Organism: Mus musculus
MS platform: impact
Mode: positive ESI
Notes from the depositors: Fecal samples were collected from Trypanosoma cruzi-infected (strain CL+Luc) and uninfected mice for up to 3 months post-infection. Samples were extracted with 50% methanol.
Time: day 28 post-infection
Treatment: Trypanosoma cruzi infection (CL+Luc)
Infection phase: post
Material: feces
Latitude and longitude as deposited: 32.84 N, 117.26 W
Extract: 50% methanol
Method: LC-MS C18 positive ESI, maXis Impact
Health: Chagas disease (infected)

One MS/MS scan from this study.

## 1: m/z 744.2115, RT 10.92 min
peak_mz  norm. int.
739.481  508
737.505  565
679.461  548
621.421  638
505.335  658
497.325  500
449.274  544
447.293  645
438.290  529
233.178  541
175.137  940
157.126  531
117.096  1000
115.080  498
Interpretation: Formula only (level 4): C35H41BrFN7O3, [M+K]+.
